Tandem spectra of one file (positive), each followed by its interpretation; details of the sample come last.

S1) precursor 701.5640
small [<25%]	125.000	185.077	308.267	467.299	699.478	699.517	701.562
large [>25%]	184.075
[M+H]+ of SM 34:2;O2, C39H77N2O6P (rule-based lipid annotation). Retention 11.7 min.

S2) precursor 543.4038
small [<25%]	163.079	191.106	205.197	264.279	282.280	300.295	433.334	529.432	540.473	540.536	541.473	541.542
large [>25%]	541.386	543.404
No annotation. Retention 11.7 min.

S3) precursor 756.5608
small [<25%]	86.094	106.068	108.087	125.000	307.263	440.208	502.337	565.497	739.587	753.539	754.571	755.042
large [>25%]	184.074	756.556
Lipid: PC 34:3 (C42H78NO8P, [M+H]+). Retention 11.8 min.
Assigned peaks: m/z 756.556 C42H79NO8P+ precursor | m/z 184.074 C5H15NO4P+ | m/z 125.000 C2H6O4P+

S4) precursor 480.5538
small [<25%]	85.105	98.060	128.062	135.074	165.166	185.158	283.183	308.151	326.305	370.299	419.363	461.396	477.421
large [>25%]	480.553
No confident match or formula. Retention 11.9 min.

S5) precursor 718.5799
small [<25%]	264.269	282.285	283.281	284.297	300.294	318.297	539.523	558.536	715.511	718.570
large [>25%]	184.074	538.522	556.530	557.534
Lipid: PC O-32:1 (C40H80NO7P, [M+H]+). Only the total of carbons and double bonds is known. Retention 12.1 min.
Assigned peaks: m/z 718.570 C40H81NO7P+ precursor | m/z 539.523 C38H67O+ | m/z 538.522 C34H68NO3+ | m/z 300.294 C18H38NO2+ | m/z 284.297 C18H38NO+ | m/z 264.269 C18H34N+ | m/z 184.074 C5H15NO4P+

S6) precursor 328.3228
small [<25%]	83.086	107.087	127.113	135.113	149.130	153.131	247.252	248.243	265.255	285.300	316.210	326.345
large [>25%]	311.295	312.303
The ion is C20H42NO2+. Confidence 0.96. Retention 12.3 min.
Assigned peaks: m/z 311.295 C20H39O2+ loss of NH3 | m/z 265.255 C18H33O+ loss of C2H9NO | m/z 127.113 C8H15O+ | m/z 107.087 C8H11+ | m/z 83.086 C6H11+

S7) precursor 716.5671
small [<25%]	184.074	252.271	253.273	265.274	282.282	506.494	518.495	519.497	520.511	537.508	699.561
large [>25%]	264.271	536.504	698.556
Ion C40H78NO9+, likely [M+H]+ of C40H77NO9; structure open. Likely class: Sphingolipids. Confidence 0.99. Retention 12.3 min.
Assigned peaks: m/z 698.556 C40H76NO8+ loss of H2O | m/z 536.504 C34H66NO3+ | m/z 520.511 C34H66NO2+ | m/z 518.495 C34H64NO2+ | m/z 506.494 C33H64NO2+ | m/z 282.282 C18H36NO+ | m/z 264.271 C18H34N+ | m/z 252.271 C17H34N+

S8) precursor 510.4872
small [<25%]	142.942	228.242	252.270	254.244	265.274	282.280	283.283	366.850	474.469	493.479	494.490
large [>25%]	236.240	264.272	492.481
Cer 32:1;O2, C32H63NO3, [M+H]+; ceramide by its class-specific fragments. Sum composition; the individual chains are not resolved. Retention 13.0 min.
Assigned peaks: m/z 492.481 C32H62NO2+ loss of H2O | m/z 474.469 C32H60NO+ loss of 2 H2O | m/z 282.280 C18H36NO+ | m/z 264.272 C18H34N+ | m/z 252.270 C17H34N+ | m/z 236.240 C16H30N+

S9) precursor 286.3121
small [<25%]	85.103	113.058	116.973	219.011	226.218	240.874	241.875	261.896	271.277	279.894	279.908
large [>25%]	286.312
Unassigned. Retention 13.1 min.

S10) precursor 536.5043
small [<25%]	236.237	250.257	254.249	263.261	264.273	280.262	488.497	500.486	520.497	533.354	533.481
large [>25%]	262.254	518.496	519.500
Ion C34H66NO3+, likely [M+H]+ of C34H65NO3; structure open. Confidence 0.97. Retention 13.1 min.
Assigned peaks: m/z 518.496 C34H64NO2+ loss of H2O | m/z 500.486 C34H62NO+ loss of 2 H2O | m/z 262.254 C18H32N+ | m/z 236.237 C16H30N+

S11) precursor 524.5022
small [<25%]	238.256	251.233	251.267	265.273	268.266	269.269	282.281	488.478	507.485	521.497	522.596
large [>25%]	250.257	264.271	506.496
Ion C33H66NO3+, likely [M+H]+ of C33H65NO3; structure open. Likely class: Sphingolipids. Confidence 0.94. Retention 13.4 min.
Assigned peaks: m/z 507.485 C33H63O3+ loss of NH3 | m/z 506.496 C33H64NO2+ loss of H2O | m/z 282.281 C18H36NO+ | m/z 268.266 C17H34NO+ | m/z 264.271 C18H34N+ | m/z 250.257 C17H32N+ | m/z 238.256 C16H32N+

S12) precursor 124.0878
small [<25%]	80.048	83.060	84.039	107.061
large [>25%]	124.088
The ion is C6H10N3+. Confidence 1.00. Retention 13.6 min.
Assigned peaks: m/z 124.088 C6H10N3+ precursor | m/z 107.061 C6H7N2+ loss of NH3 | m/z 83.060 C4H7N2+ loss of C2H3N

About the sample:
Species: Mus musculus
Mass spectrometer: maXis
Study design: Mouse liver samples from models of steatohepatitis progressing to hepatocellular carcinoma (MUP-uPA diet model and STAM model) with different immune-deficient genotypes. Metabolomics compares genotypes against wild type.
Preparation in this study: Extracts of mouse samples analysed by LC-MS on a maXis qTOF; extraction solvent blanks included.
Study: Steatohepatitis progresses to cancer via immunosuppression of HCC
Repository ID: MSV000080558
